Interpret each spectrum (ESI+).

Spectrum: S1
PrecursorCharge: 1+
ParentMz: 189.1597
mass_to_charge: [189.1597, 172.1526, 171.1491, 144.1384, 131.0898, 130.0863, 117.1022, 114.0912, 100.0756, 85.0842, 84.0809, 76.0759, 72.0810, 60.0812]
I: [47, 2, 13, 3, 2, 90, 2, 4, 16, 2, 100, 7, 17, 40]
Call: Putatively Nepsilon,nepsilon,nepsilon-trimethyllysine (C9H20N2O2, [M+H]+): C[N+](C)(C)CCCCC(N)C(=O)[O-]. Compound class: Organic acids and derivatives > Carboxylic acids and derivatives. RT = 0.3 min.
Peak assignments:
  60.0812: C3H10N+ protonated trimethylamine
  84.0809: C5H10N+
  130.0863: C6H12NO2+
  144.1384: C8H18NO+
  189.1597: C9H21N2O2+ precursor

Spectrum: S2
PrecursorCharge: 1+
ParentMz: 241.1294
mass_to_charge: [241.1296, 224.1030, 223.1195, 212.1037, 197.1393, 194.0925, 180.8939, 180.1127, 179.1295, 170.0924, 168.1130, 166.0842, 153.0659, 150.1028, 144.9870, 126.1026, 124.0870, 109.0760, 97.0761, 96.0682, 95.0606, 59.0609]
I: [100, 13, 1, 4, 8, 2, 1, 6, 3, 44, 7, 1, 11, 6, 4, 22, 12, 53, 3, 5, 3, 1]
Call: [M+H]+ of Anserine (C10H16N4O3); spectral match. Cn1cncc1CC(NC(=O)CCN)C(=O)O. RT = 0.3 min.
Peak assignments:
  59.0609: C2H7N2+
  95.0606: C5H7N2+ (*Cc1cncn1C)
  97.0761: C5H9N2+ (*Cc1cncn1C)
  109.0760: C6H9N2+
  124.0870: C6H10N3+
  126.1026: C6H12N3+
  150.1028: C8H12N3+
  153.0659: C7H9N2O2+ (*C(Cc1cncn1C)C(=O)O)
  168.1130: C8H14N3O+
  170.0924: C7H12N3O2+ (*NC(Cc1cncn1C)C(=O)O)
  179.1295: C9H15N4+
  180.1127: C9H14N3O+
  194.0925: C9H12N3O2+
  197.1393: C9H17N4O+
  212.1037: C9H14N3O3+
  223.1195: C10H15N4O2+
  224.1030: C10H14N3O3+
  241.1296: C10H17N4O3+ precursor

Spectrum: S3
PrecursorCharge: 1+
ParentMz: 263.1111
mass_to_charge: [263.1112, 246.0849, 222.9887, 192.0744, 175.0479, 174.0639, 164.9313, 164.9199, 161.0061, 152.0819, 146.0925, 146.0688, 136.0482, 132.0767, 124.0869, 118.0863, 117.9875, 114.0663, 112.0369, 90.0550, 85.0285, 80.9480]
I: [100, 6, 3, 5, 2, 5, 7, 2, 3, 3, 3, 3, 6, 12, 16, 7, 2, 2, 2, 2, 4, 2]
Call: C10H16N4NaO3+; most likely C10H16N4O3 as [M+Na]+. No structure assigned. Confidence 0.96. RT = 0.3 min.
Peak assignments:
  85.0285: C4H5O2+
  90.0550: C3H8NO2+
  112.0369: C3H7NNaO2+
  114.0663: C4H8N3O+
  118.0863: C5H12NO2+
  124.0869: C6H10N3+
  132.0767: C4H10N3O2+
  136.0482: C4H7N3NaO+
  146.0688: C6H9N3Na+
  146.0925: C5H12N3O2+
  152.0819: C7H10N3O+
  161.0061: C4H2N4NaO2+
  174.0639: C7H9N3NaO+
  175.0479: C7H8N2NaO2+
  192.0744: C7H11N3NaO2+
  246.0849: C10H13N3NaO3+
  263.1112: C10H16N4NaO3+ precursor
Candidates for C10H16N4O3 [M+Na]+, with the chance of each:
  Anserine, Cn1cncc1CC(NC(=O)CCN)C(=O)O: 0.05
  CC(NC(=O)C(N)Cc1cncn1C)C(=O)O: 0.04
  Balenine, Cn1cnc(CC(NC(=O)CCN)C(=O)O)c1: 0.03
  not listed: 0.88

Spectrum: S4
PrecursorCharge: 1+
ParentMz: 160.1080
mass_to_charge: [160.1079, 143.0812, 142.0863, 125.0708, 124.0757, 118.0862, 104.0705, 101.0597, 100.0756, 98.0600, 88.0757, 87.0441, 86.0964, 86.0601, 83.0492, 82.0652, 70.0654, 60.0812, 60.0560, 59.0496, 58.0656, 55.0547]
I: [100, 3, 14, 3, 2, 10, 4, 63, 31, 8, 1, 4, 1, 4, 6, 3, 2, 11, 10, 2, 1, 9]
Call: C6H14N3O2+; most likely C6H13N3O2 as [M+H]+. No structure assigned. Confidence 0.93. RT = 0.4 min.
Peak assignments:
  55.0547: C4H7+
  60.0812: C3H10N+
  82.0652: C5H8N+
  83.0492: C5H7O+
  86.0601: C4H8NO+
  87.0441: C4H7O2+
  98.0600: C5H8NO+
  100.0756: C5H10NO+
  101.0597: C5H9O2+
  104.0705: C4H10NO2+
  118.0862: C5H12NO2+
  125.0708: C6H9N2O+
  143.0812: C6H11N2O2+
  160.1079: C6H14N3O2+ precursor
Candidates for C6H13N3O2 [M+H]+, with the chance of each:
  delta-guanidinovaleric acid, N=C(N)NCCCCC(=O)O: 0.14
  not listed: 0.86

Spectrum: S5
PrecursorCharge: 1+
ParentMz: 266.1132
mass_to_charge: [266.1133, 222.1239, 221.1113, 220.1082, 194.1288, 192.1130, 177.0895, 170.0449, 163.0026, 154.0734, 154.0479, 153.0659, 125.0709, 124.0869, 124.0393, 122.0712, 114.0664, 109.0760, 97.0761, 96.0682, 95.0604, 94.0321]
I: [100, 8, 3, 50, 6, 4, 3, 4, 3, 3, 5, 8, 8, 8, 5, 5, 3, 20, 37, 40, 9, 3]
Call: C12H16N3O4+; most likely C12H15N3O4 as [M+H]+. No structure assigned. Confidence 0.88. RT = 0.4 min.
Peak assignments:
  95.0604: C5H7N2+
  97.0761: C5H9N2+
  109.0760: C6H9N2+
  114.0664: C4H8N3O+
  122.0712: C6H8N3+
  124.0393: C6H6NO2+
  124.0869: C6H10N3+
  125.0709: C6H9N2O+
  153.0659: C7H9N2O2+
  170.0449: C7H8NO4+
  192.1130: C10H14N3O+
  194.1288: C10H16N3O+
  220.1082: C11H14N3O2+
  222.1239: C11H16N3O2+
  266.1133: C12H16N3O4+ precursor

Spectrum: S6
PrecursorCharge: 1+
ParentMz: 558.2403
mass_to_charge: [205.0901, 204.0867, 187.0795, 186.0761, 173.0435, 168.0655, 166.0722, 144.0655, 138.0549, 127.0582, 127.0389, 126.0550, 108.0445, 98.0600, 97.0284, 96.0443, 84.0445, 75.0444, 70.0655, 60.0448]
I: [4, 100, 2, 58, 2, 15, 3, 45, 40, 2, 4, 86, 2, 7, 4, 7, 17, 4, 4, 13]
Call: Composition C22H40NO15+; not identified further. Confidence 0.99. RT = 0.4 min.
Peak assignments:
  60.0448: C2H6NO+
  75.0444: C3H7O2+
  84.0445: C4H6NO+
  96.0443: C5H6NO+
  98.0600: C5H8NO+
  126.0550: C6H8NO2+
  138.0549: C7H8NO2+
  144.0655: C6H10NO3+
  168.0655: C8H10NO3+
  186.0761: C8H12NO4+
  204.0867: C8H14NO5+

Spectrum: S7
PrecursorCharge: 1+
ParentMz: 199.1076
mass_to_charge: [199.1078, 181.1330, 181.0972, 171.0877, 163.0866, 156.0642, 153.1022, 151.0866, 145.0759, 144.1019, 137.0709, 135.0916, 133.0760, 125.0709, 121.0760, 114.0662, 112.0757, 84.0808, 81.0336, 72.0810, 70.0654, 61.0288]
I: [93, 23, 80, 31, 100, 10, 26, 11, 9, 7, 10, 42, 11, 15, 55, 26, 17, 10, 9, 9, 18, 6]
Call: C9H15N2O3+; most likely C9H14N2O3 as [M+H]+. No structure assigned. Confidence 0.94. RT = 0.5 min.
Peak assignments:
  61.0288: C2H5O2+
  70.0654: C4H8N+
  72.0810: C4H10N+
  81.0336: C5H5O+
  84.0808: C5H10N+
  112.0757: C6H10NO+
  121.0760: C7H9N2+
  125.0709: C6H9N2O+
  133.0760: C8H9N2+
  135.0916: C8H11N2+
  137.0709: C7H9N2O+
  144.1019: C7H14NO2+
  145.0759: C9H9N2+
  151.0866: C8H11N2O+
  153.1022: C8H13N2O+
  163.0866: C9H11N2O+
  181.0972: C9H13N2O2+
  199.1078: C9H15N2O3+ precursor
Candidates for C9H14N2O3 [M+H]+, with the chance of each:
  2-Methyl-3-(2',3',4'-trihydroxybutyl)pyrazine, Cc1nccnc1CC(O)C(O)CO: 0.26
  4-(6-methylpyrazin-2-yl)butane-1,2,3-triol, Cc1cncc(CC(O)C(O)CO)n1: 0.22
  not listed: 0.52

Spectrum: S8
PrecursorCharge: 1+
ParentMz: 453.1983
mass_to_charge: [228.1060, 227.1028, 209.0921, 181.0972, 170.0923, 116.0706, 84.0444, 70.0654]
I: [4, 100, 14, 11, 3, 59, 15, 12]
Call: Composition C20H29N4O8+; not identified further. Confidence 0.93. RT = 0.5 min.
Peak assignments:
  70.0654: C4H8N+
  84.0444: C4H6NO+
  116.0706: C5H10NO2+
  181.0972: C9H13N2O2+
  209.0921: C10H13N2O3+
  227.1028: C10H15N2O4+

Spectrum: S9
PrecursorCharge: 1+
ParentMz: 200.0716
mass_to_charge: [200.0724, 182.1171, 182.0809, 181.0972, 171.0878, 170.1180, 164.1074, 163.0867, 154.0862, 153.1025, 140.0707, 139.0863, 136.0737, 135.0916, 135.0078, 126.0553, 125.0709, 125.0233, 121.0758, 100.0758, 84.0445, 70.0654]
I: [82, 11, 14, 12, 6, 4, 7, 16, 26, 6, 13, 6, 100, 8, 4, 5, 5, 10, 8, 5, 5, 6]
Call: C7H15NNaO2S+; most likely C7H15NO2S as [M+Na]+. No structure assigned. This ion alone may not settle the call. Confidence 0.91. RT = 0.5 min.
Peak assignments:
  70.0654: C4H8N+
  84.0445: C4H6NO+
  100.0758: C5H10NO+
  136.0737: C6H11NNaO+
  200.0724: C7H15NNaO2S+ precursor

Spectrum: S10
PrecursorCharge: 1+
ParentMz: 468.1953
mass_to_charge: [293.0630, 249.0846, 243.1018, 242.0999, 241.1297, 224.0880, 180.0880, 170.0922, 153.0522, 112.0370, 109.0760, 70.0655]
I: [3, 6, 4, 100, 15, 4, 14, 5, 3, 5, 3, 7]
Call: Unknown. RT = 0.6 min

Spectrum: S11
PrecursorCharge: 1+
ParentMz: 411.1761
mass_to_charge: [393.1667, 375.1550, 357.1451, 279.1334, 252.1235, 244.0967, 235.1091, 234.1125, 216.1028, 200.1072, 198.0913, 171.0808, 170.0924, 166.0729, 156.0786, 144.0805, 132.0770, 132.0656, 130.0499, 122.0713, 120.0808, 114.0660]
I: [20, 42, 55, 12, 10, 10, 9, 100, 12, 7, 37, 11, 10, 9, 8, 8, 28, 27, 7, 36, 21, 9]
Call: C19H27N2O8+; most likely C19H26N2O8 as [M+H]+. No structure assigned. Confidence 0.94. RT = 0.6 min.
Peak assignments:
  120.0808: C8H10N+
  130.0499: C5H8NO3+
  132.0656: C5H10NO3+
  144.0805: C10H10N+
  171.0808: C12H11O+
  198.0913: C13H12NO+
  200.1072: C13H14NO+
  234.1125: C13H16NO3+
  244.0967: C14H14NO3+
  252.1235: C13H18NO4+
  279.1334: C14H19N2O4+
  357.1451: C19H21N2O5+
  375.1550: C19H23N2O6+
  393.1667: C19H25N2O7+

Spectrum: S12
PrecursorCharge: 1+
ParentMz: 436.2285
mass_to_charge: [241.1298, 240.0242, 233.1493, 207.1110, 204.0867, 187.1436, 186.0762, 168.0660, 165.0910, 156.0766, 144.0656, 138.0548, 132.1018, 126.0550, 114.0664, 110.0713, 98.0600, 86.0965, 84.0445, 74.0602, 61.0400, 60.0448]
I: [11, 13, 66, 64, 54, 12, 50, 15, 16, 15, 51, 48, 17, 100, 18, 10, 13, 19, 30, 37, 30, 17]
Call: C18H34N3O9+; most likely C18H33N3O9 as [M+H]+. No structure assigned. Class: Organooxygen compounds. Confidence 0.96. RT = 0.7 min.
Peak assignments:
  60.0448: C2H6NO+
  74.0602: C3H8NO+
  84.0445: C4H6NO+
  86.0965: C5H12N+
  98.0600: C5H8NO+
  110.0713: C5H8N3+
  114.0664: C4H8N3O+
  126.0550: C6H8NO2+
  132.1018: C6H14NO2+
  138.0548: C7H8NO2+
  144.0656: C6H10NO3+
  156.0766: C6H10N3O2+
  165.0910: C10H13O2+
  168.0660: C8H10NO3+
  186.0762: C8H12NO4+
  187.1436: C9H19N2O2+
  204.0867: C8H14NO5+
  233.1493: C10H21N2O4+
  241.1298: C12H19NO4+•
Candidates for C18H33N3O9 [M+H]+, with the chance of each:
  CC(=O)NC1C(OC(C)C(N)C(=O)NC(CC(C)C)C(=O)O)OC(CO)C(O)C1O (in silico): 0.10
  CCC(C)C(NC(=O)C(N)C(C)OC1OC(CO)C(O)C(O)C1NC(C)=O)C(=O)O (in silico): 0.06
  not listed: 0.84

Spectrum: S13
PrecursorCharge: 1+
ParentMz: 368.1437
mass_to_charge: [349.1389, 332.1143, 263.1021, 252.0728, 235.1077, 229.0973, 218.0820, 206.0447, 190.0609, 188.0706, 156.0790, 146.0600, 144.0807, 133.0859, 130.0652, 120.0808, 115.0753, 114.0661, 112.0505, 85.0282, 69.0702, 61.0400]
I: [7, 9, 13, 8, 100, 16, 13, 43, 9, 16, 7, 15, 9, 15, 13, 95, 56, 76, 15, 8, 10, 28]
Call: C16H22N3O7+; most likely C16H21N3O7 as [M+H]+. No structure assigned. Confidence 0.97. RT = 0.7 min.
Peak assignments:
  69.0702: C5H9+
  85.0282: C4H5O2+
  112.0505: C4H6N3O+
  114.0661: C4H8N3O+
  115.0753: C6H11O2+
  120.0808: C8H10N+
  130.0652: C9H8N+
  133.0859: C6H13O3+
  144.0807: C10H10N+
  146.0600: C9H8NO+
  188.0706: C11H10NO2+
  190.0609: C9H8N3O2+
  206.0447: C10H8NO4+
  218.0820: C12H12NO3+
  229.0973: C13H13N2O2+
  235.1077: C12H15N2O3+
  263.1021: C13H15N2O4+
Candidates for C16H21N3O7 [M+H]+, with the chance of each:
  Asp-Phe-Ser, NC(CC(=O)O)C(=O)NC(Cc1ccccc1)C(=O)NC(CO)C(=O)O: 0.49
  Phe-Asp-Ser, NC(Cc1ccccc1)C(=O)NC(CC(=O)O)C(=O)NC(CO)C(=O)O: 0.04
  not listed: 0.47

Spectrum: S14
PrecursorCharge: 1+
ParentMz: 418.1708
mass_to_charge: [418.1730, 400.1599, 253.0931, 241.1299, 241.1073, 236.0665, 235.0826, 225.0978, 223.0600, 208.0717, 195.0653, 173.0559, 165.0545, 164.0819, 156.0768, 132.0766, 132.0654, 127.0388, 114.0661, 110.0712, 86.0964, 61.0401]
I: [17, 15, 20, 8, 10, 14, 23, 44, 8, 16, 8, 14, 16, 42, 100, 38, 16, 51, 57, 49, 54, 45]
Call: C19H24N5O6+; most likely C19H23N5O6 as [M+H]+. No structure assigned. Confidence 0.97. RT = 0.7 min.
Peak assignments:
  86.0964: C5H12N+
  110.0712: C5H8N3+
  114.0661: C4H8N3O+
  127.0388: C6H7O3+
  132.0654: C5H10NO3+
  132.0766: C4H10N3O2+
  156.0768: C6H10N3O2+
  164.0819: C8H10N3O+
  165.0545: C9H9O3+
  173.0559: C6H9N2O4+
  195.0653: C10H11O4+
  208.0717: C9H10N3O3+
  223.0600: C11H11O5+
  225.0978: C9H13N4O3+
  235.0826: C10H11N4O3+
  236.0665: C10H10N3O4+
  241.1299: C10H17N4O3+
  253.0931: C10H13N4O4+
  400.1599: C19H22N5O5+
  418.1730: C19H24N5O6+ precursor
Candidates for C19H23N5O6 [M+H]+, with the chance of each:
  NC(CC(=O)O)C(=O)NC(Cc1cnc[nH]1)C(=O)NC(Cc1ccccc1)C(=O)O: 0.43
  NC(CC(=O)O)C(=O)NC(Cc1ccccc1)C(=O)NC(Cc1cnc[nH]1)C(=O)O: 0.03
  not listed: 0.54

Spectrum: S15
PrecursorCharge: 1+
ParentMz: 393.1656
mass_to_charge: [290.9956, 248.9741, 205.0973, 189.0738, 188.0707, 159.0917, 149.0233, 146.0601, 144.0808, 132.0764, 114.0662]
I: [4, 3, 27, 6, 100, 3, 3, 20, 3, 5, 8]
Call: No confident match or formula. RT = 0.8 min

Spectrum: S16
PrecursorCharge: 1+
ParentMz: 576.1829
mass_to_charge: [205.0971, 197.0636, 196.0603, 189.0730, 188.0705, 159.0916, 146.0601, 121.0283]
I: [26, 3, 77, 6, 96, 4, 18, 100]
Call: No confident match or formula. RT = 0.9 min

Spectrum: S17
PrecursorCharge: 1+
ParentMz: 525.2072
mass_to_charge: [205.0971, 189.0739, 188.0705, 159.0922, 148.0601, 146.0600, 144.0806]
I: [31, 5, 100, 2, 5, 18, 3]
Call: No annotation. RT = 0.9 min

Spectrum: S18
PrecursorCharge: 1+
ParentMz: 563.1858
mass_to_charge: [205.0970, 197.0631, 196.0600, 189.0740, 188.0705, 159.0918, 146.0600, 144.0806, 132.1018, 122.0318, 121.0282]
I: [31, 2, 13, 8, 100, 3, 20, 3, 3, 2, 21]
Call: No annotation. RT = 0.9 min

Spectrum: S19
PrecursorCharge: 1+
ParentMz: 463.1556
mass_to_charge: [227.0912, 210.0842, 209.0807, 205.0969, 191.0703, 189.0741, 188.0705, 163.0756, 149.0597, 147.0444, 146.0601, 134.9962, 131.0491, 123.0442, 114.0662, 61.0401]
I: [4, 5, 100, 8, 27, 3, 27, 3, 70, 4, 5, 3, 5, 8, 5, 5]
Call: No confident match or formula. RT = 1.0 min

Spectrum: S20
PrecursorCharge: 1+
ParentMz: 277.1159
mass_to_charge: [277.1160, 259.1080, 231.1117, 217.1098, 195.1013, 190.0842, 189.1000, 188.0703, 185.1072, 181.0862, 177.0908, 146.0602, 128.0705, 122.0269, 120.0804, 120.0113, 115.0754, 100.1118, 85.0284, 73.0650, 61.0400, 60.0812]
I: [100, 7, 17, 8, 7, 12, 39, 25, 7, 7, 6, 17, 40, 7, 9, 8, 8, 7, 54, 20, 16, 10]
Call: Composition C12H18N2NaO4+; not identified further. This ion alone may not settle the call. Confidence 0.96. RT = 1.1 min.
Peak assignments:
  60.0812: C3H10N+
  73.0650: C4H9O+
  85.0284: C4H5O2+
  100.1118: C6H14N+
  115.0754: C6H11O2+
  120.0804: C8H10N+
  128.0705: C6H10NO2+
  146.0602: C9H8NO+
  177.0908: C11H13O2+
  181.0862: C10H13O3+
  185.1072: C12H13N2+
  188.0703: C11H10NO2+
  189.1000: C9H14N2NaO+
  190.0842: C9H13NNaO2+
  195.1013: C11H15O3+
  277.1160: C12H18N2NaO4+ precursor

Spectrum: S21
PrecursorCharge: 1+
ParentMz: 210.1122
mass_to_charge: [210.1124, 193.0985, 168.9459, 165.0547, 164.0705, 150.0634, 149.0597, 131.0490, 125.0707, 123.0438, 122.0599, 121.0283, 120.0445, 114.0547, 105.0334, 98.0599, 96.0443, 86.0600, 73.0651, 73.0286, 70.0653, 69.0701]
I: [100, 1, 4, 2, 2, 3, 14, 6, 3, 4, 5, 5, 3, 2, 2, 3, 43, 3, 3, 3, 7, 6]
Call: Composition C11H16NO3+; not identified further. Confidence 0.99. RT = 1.2 min.
Peak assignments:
  69.0701: C5H9+
  70.0653: C4H8N+
  73.0286: C3H5O2+
  73.0651: C4H9O+
  86.0600: C4H8NO+
  96.0443: C5H6NO+
  98.0599: C5H8NO+
  105.0334: C7H5O+
  120.0445: C7H6NO+
  121.0283: C7H5O2+
  122.0599: C7H8NO+
  123.0438: C7H7O2+
  131.0490: C9H7O+
  149.0597: C9H9O2+
  164.0705: C9H10NO2+
  165.0547: C9H9O3+
  210.1124: C11H16NO3+ precursor

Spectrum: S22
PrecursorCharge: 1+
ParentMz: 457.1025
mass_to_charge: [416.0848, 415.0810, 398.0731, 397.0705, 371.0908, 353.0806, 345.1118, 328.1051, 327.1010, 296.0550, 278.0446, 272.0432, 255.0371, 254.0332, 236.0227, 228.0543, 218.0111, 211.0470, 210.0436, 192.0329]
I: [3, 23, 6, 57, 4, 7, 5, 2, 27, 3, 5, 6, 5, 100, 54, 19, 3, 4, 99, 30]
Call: Not annotated. RT = 1.2 min

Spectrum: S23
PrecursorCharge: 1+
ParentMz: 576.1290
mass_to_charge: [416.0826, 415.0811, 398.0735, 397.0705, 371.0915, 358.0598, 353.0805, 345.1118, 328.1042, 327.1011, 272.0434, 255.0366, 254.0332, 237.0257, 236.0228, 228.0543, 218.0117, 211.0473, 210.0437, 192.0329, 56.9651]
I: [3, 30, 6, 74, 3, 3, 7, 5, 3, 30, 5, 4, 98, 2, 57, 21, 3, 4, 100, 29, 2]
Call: Not annotated. RT = 1.2 min

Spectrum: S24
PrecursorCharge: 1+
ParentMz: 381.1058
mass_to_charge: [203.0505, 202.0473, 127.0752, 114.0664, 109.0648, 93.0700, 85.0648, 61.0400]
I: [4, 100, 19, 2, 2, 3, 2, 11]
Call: Composition C18H18N2NaO6+; not identified further. Class: Benzene and substituted derivatives. Confidence 0.96. RT = 1.3 min.
Peak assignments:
  127.0752: C7H11O2+
  202.0473: C9H9NNaO3+

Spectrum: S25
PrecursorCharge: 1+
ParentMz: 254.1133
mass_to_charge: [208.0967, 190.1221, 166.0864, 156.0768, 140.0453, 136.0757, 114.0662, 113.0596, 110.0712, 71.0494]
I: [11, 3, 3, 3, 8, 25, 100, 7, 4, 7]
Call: Best ion formula, uncertain: C11H16N3O4+. Confidence 0.69. RT = 1.3 min.
Peak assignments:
  71.0494: C4H7O+
  110.0712: C5H8N3+
  113.0596: C6H9O2+
  114.0662: C4H8N3O+
  136.0757: C8H10NO+
  140.0453: C5H6N3O2+

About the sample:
Organism: Homo sapiens
Acquired on: Q Exactive
Method: C18 RP-UHPLC, positive mode, Q Exactive
Material: urine
Data set: IIN - Seed Urine Data
MassIVE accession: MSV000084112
